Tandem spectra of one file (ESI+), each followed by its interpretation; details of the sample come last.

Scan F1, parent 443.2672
strong (>30%): 158.0966 [C11H12N+] 185.1080 [C12H13N2+] 196.0778
medium (5-30%): 132.1020 [C6H14NO2+] 156.0807 [C11H10N+] 159.0995 168.0813 [C12H10N+] 170.0615 190.0852 [C11H12NO2+] 202.1096 213.1037 241.1560 [C15H19N3+•] 284.1794 312.1713
Interpretation: C24H35N4O4+; most likely C24H34N4O4 as [M+H]+. No structure assigned. Eluted at 4.0 min.

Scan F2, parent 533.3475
strong (>30%): 159.1180 173.1321 [C13H17+] 175.1471 [C13H19+] 187.1489 189.1274 [C13H17O+] 201.1642 [C15H21+] 203.1443 215.1433 [C15H19O+] 229.1600 233.1551 419.2951 [C29H39O2+ (loss of C2H10O5)] 437.3046 [C29H41O3+ (loss of C2H8O4)] 455.3154 [C29H43O4+ (loss of C2H6O3)] 465.3000 [C30H41O4+ (loss of CH8O3)]
Interpretation: C31H49O7+; most likely C31H48O7 as [M+H]+. No structure assigned. Eluted at 5.0 min.

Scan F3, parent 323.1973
strong (>30%): 136.0757 [C8H10NO+ (loss of C9H17NO3)]
medium (5-30%): 86.0959 [C5H12N+] 91.0538 [C7H7+] 98.9746 102.0905 [C5H12NO+] 119.0492 [C8H7O+] 130.9996 137.0796 145.0490 [C6H9O4+ (loss of C11H18N2)] 160.1329 [C8H18NO2+ (loss of C9H9NO2)] 202.1088 [C12H14N2O+•] 231.0670
weak (<5%): 158.9987 235.0793
Interpretation: C17H27N2O4+; most likely C17H26N2O4 as [M+H]+. No structure assigned. Likely class: Carboxylic acids and derivatives. Eluted at 3.6 min.

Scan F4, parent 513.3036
strong (>30%): 172.0721 [C6H10N3O3+] 257.1616 285.1566
medium (5-30%): 86.0958 [C5H12N+] 116.0705 [C5H10NO2+] 127.0499 [C5H7N2O2+] 144.0769 [C5H10N3O2+] 155.0455 [C6H7N2O3+] 173.0748 229.1556 240.1351 286.1597
weak (<5%): 258.1639 398.2398 [C18H32N5O5+ (loss of C5H9NO2)]
Interpretation: C23H41N6O7+; most likely C23H40N6O7 as [M+H]+. No structure assigned. Likely class: Polypeptides. Eluted at 3.2 min.

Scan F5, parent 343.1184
strong (>30%): 123.0438 [C7H7O2+] 147.0439 [C9H7O2+ (loss of C10H12O4)] 191.0709 [C11H11O3+ (loss of C8H8O3)]
medium (5-30%): 119.0477 131.0009 149.0142 161.0579 163.0768 165.0548 [C9H9O3+ (loss of C10H10O3)] 179.0709 [C10H11O3+ (loss of C9H8O3)] 189.0549 [C11H9O3+ (loss of C8H10O3)] 192.0753 249.0311 343.1218
Interpretation: The ion is C19H19O6+. Likely class: Flavonoids. Eluted at 5.0 min.
Chance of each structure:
  0.09 Pyranochromene, CC1CC(O)Oc2cc(O)c3c(c21)OC(c1ccc(O)c(O)c1)C(O)C3 as [M+H-H2O]+
  0.05 CC1C=COc2cc(O)c3c(c21)OC(c1ccc(O)c(O)c1)C(O)C3 as [M+H]+ (in silico)
  0.04 C=Cc1c(O)c(C=C)c2c(c1O)CC(O)C(c1ccc(O)c(O)c1)O2 as [M+H]+
  0.82 other

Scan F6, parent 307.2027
strong (>30%): 120.0804 [C8H10N+ (loss of C9H17NO3)]
medium (5-30%): 86.0960 [C5H12N+] 103.0540 [C8H7+] 121.0832 160.1337 [C8H18NO2+ (loss of C9H9NO)]
Interpretation: C17H27N2O3+; most likely C17H26N2O3 as [M+H]+. No structure assigned. Eluted at 4.0 min.
Chance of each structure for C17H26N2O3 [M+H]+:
  0.20 CCOC(=O)C(CC(C)C)NC(=O)C(N)Cc1ccccc1 (in silico)
  0.80 other

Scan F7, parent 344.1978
strong (>30%): 158.0971 [C11H12N+ (loss of C8H14N2O3)]
medium (5-30%): 113.1066 [C6H13N2+] 130.0647 [C9H8N+] 141.1021 [C7H13N2O+] 143.0733 144.0800 [C10H10N+] 159.0986 168.0807 [C12H10N+ (loss of C7H16N2O3)] 170.0971 [C12H12N+ (loss of C7H14N2O3)] 185.1079 [C12H13N2+ (loss of C7H13NO3)] 196.0757 [C13H10NO+ (loss of C6H16N2O2)]
weak (<5%): 86.0956 156.0809 170.0608
Interpretation: C19H26N3O3+; most likely C19H25N3O3 as [M+H]+. No structure assigned. Eluted at 3.6 min.
Chance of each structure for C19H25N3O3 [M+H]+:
  0.08 CC(C)CC(NC(=O)C1Cc2c([nH]c3ccccc23)C(C)N1)C(=O)O (in silico)
  0.05 CCC(C)C(NC(=O)C1Cc2c([nH]c3ccccc23)C(C)N1)C(=O)O (in silico)
  0.87 other

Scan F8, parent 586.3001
strong (>30%): 200.1416 256.1444 [C15H18N3O+] 262.1209 [C16H14N4+•] 284.1413 [C18H20O3+•] 359.1727
medium (5-30%): 125.0698 159.0926 228.1340 [C10H18N3O3+] 245.0935 [C16H11N3+•] 257.1473 285.1447 325.1878 360.1760 400.0998 [C16H14N7O6+ (loss of C12H26O)]
Interpretation: C28H40N7O7+; most likely C28H39N7O7 as [M+H]+. No structure assigned. Likely class: Polypeptides. Eluted at 3.5 min.
Chance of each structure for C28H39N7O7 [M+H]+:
  0.09 CCC(C)C(NC(=O)C(N)CC(N)=O)C(=O)N1CCCC1C(=O)NC(Cc1c[nH]c2ccccc12)C(=O)NCC(=O)O (in silico)
  0.04 CC(C)CC(NC(=O)C(N)CC(N)=O)C(=O)N1CCCC1C(=O)NC(Cc1c[nH]c2ccccc12)C(=O)NCC(=O)O (in silico)
  0.87 other

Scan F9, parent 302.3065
strong (>30%): 302.3063 [C18H40NO2+ precursor]
medium (5-30%): 88.0749 [C4H10NO+] 284.2957 [C18H38NO+ (loss of H2O)]
weak (<5%): 70.0647 [C4H8N+] 102.0912 [C5H12NO+] 106.0865 [C4H12NO2+ (loss of C14H28)] 149.0123 167.0197 192.9869 258.2799 [C16H36NO+ (loss of C2H4O)] 285.2962
Interpretation: The ion is C18H40NO2+. Eluted at 5.9 min.

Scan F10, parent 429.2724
strong (>30%): 157.0976 [C7H13N2O2+] 183.1481 [C10H19N2O+] 185.0914 [C8H13N2O3+]
medium (5-30%): 70.0639 86.0962 [C5H12N+] 129.0543 [C6H9O3+] 163.0391 [C9H7O3+] 184.1523 197.1301 211.1472 [C16H19+] 216.0351 217.0502 280.0506 298.1796 [C19H24NO2+ (loss of CH13N3O4)]
Interpretation: The ion is C20H37N4O6+. Eluted at 3.1 min.

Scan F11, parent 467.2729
strong (>30%): 354.1897
medium (5-30%): 86.0976 141.0516 [C5H10NaO3+] 236.1273 [C13H18NO3+] 254.1373 [C13H20NO4+] 355.1945 467.2791
weak (<5%): 98.9727 149.0110
Interpretation: C22H40N2NaO7+; most likely C22H40N2O7 as [M+Na]+. No structure assigned. Likely class: Peptidomimetics. Eluted at 5.5 min.

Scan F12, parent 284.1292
strong (>30%): 146.0966 [C10H12N+ (loss of C7H6O3)] 190.0865 [C11H12NO2+ (loss of C6H6O)]
medium (5-30%): 118.0651 [C8H8N+ (loss of C9H10O3)] 130.0649 [C9H8N+ (loss of C8H10O3)] 131.0730 [C9H9N+•] 144.0803 [C10H10N+ (loss of C7H8O3)] 145.0865 172.0767 191.0901 224.0697 [C14H10NO2+ (loss of C3H8O)] 242.0809 [C14H12NO3+ (loss of C3H6)]
weak (<5%): 117.0567 131.0023 149.0141
Interpretation: C17H18NO3+; most likely C17H17NO3 as [M+H]+. No structure assigned. Eluted at 4.6 min.

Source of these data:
Species: Malus domestica
Instrument: maXis
Study design: Metabolic profiling of apple cider and apple skin from four apple varieties (Fuji, Ribston Pippin, Newtown Pippin, Granny ). Samples were extracted with alcohol-water mixtures and analysed by LC-MS/MS. Solvent blanks and standard mixes serve as controls.
Extract: ethanol-water (9:1)
Material: apple cider
Strain: Granny
Method: maXis Impact HD, C18, positive
Tags: apple cider
MassIVE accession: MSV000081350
